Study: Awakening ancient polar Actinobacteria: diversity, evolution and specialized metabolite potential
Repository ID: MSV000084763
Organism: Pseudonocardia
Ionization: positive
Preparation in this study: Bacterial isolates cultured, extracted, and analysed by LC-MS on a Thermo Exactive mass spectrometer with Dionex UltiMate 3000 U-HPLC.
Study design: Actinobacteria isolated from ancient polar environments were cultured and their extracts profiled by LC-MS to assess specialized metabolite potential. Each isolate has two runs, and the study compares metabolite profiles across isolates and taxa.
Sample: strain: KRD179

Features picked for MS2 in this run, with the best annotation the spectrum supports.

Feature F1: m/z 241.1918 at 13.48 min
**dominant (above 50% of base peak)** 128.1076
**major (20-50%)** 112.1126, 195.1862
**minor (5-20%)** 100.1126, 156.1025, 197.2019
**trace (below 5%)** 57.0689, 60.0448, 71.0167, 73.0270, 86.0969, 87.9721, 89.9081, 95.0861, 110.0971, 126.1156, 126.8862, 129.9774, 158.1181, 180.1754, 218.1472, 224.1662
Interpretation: The ion is best explained as C13H25N2O2+.
Peaks: 197.2019: C12H25N2+ (CO2 lost) | 195.1862: C12H23N2+ (CH2O2 lost) | 156.1025: C8H14NO2+ (C5H11N lost) | 128.1076: C7H14NO+ | 112.1126: C7H14N+ | 100.1126: C6H14N+

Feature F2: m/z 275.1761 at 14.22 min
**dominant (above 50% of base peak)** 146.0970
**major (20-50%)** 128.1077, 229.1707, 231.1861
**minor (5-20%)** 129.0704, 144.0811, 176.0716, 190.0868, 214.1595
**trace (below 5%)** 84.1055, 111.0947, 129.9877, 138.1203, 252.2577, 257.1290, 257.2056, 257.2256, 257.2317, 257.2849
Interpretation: Ion formula probably C16H23N2O2+. Another ion of the same compound would help confirm this.
Peaks: 231.1861: C15H23N2+ (CO2 lost) | 229.1707: C15H21N2+ (CH2O2 lost) | 214.1595: C15H20N+ (CH3NO2 lost) | 190.0868: C11H12NO2+ (C5H11N lost) | 176.0716: C10H10NO2+ (C6H13N lost) | 146.0970: C10H12N+ | 144.0811: C10H10N+ | 129.0704: C10H9+ | 128.1077: C7H14NO+

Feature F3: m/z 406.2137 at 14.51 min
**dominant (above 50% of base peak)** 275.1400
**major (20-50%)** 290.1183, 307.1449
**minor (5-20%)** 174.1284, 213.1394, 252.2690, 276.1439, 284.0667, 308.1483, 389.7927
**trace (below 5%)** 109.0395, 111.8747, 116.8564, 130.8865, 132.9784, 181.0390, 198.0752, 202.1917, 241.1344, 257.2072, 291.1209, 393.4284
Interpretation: Ion C24H28N3O3+, likely [M+H]+ of C24H27N3O3; structure open.
Chance of each structure for C24H27N3O3 [M+H]+: CC(C)C(NC(=O)C1Cc2c([nH]c3ccccc23)C(Cc2ccccc2)N1)C(=O)O (in silico): 0.16 | CC(C)C1NC(C(=O)NC(Cc2ccccc2)C(=O)O)Cc2c1[nH]c1ccccc21 (in silico): 0.03 | something else: 0.81
Peaks: 307.1449: C19H19N2O2+ (C5H9NO lost) | 290.1183: C19H16NO2+ | 275.1400: C15H19N2O3+ | 241.1344: C15H17N2O+ | 213.1394: C14H17N2+ | 174.1284: C12H16N+

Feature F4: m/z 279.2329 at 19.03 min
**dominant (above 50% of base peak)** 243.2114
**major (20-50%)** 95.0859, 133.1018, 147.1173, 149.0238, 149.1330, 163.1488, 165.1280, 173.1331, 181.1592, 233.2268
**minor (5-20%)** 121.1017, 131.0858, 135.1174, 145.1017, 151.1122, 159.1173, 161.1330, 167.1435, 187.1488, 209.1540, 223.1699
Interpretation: Composition C18H31O2+; not identified further.
Peaks: 243.2114: C18H27+ (2 H2O lost) | 233.2268: C17H29+ (CH2O2 lost) | 223.1699: C14H23O2+ (C4H8 lost) | 209.1540: C13H21O2+ (C5H10 lost) | 181.1592: C12H21O+ (C6H10O lost) | 167.1435: C11H19O+ | 165.1280: C11H17O+ | 163.1488: C12H19+ | 161.1330: C12H17+ | 151.1122: C10H15O+ | 149.1330: C11H17+ | 147.1173: C11H15+ | 145.1017: C11H13+ | 135.1174: C10H15+ | 133.1018: C10H13+ | 131.0858: C10H11+ | 121.1017: C9H13+ | 95.0859: C7H11+

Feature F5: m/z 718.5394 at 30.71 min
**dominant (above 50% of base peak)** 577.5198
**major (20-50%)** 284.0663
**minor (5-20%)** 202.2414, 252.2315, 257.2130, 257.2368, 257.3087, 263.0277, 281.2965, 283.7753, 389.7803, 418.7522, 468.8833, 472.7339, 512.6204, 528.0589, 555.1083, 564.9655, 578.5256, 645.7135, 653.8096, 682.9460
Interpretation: Level 3: PE 34:1 | C39H76NO8P | [M+H]+. Only the total of carbons and double bonds is known.
Peaks: 577.5198: C37H69O4+

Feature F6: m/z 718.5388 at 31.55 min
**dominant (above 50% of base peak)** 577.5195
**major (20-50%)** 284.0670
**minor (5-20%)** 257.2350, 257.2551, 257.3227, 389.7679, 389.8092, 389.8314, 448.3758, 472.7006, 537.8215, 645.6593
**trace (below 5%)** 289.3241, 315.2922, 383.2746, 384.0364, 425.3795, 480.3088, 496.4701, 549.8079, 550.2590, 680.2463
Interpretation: phosphatidylethanolamine; PE 34:1; C39H76NO8P; [M+H]+. Sum composition; the individual chains are not resolved.
Peaks: 577.5195: C37H69O4+ | 480.3088: C23H47NO7P+ | 383.2746: C29H35+

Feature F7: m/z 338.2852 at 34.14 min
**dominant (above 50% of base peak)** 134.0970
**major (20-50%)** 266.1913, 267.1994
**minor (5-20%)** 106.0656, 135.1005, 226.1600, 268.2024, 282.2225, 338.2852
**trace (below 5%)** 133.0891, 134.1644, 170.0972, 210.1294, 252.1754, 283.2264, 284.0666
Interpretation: Composition C24H36N+; not identified further. Class: Benzene and substituted derivatives.
Peaks: 338.2852: precursor | 282.2225: C20H28N+ (C4H8 lost) | 267.1994: C19H25N+• | 266.1913: C19H24N+ (C5H12 lost) | 252.1754: C18H22N+ (C6H14 lost) | 226.1600: C16H20N+ | 134.0970: C9H12N+ | 106.0656: C7H8N+

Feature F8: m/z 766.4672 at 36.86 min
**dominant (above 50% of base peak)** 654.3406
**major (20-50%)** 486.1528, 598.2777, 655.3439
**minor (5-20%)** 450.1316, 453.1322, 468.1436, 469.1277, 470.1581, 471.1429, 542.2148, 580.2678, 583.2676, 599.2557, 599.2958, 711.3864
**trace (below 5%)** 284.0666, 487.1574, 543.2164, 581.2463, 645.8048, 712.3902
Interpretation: [M+H]+ of C44H59N7O5: Iscotrizinol, CCCCC(CC)COC(=O)c1ccc(Nc2nc(Nc3ccc(C(=O)NC(C)(C)C)cc3)nc(Nc3ccc(C(=O)OCC(CC)CCCC)cc3)n2)cc1, or an isomer much like it.
Chance of each structure for C44H59N7O5 [M+H]+: Iscotrizinol, CCCCC(CC)COC(=O)c1ccc(Nc2nc(Nc3ccc(C(=O)NC(C)(C)C)cc3)nc(Nc3ccc(C(=O)OCC(CC)CCCC)cc3)n2)cc1: 0.45 | CCCCC(CC)COC(=O)c1cccc(Nc2nc(Nc3cccc(C(=O)NC(C)(C)C)c3)nc(Nc3cccc(C(=O)OCC(CC)CCCC)c3)n2)c1 (in silico): 0.04 | something else: 0.51
Peaks: 654.3406: C36H44N7O5+ | 598.2777: C32H36N7O5+ | 583.2676: C32H35N6O5+ | 580.2678: C32H34N7O4+ | 542.2148: C28H28N7O5+ | 486.1528: C24H20N7O5+ | 471.1429: C24H19N6O5+ | 470.1581: C24H20N7O4+ | 469.1277: C24H17N6O5+ | 468.1436: C24H18N7O4+ | 453.1322: C24H17N6O4+

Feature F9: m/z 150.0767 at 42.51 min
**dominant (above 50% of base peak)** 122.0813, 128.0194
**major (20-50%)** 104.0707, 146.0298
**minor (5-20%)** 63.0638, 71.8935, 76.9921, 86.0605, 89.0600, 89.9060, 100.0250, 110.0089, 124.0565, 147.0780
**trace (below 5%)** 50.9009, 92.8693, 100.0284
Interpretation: Composition C5H12NO4+; not identified further.
Chance of each structure for C5H11NO4 [M+H]+: N-(2,3,4-trihydroxybutyl)formamide, O=CNCC(O)C(O)CO: 0.08 | O=CON(CCO)CCO (in silico): 0.04 | N-[1,3-dihydroxy-2-(hydroxymethyl)propan-2-yl]formamide, O=CNC(CO)(CO)CO: 0.03 | something else: 0.85
Peaks: 122.0813: C4H12NO3+ (CO lost) | 104.0707: C4H10NO2+ (CH2O2 lost) | 89.0600: C4H9O2+ (CH3NO2 lost) | 86.0605: C4H8NO+ (CH2O2 + H2O lost)
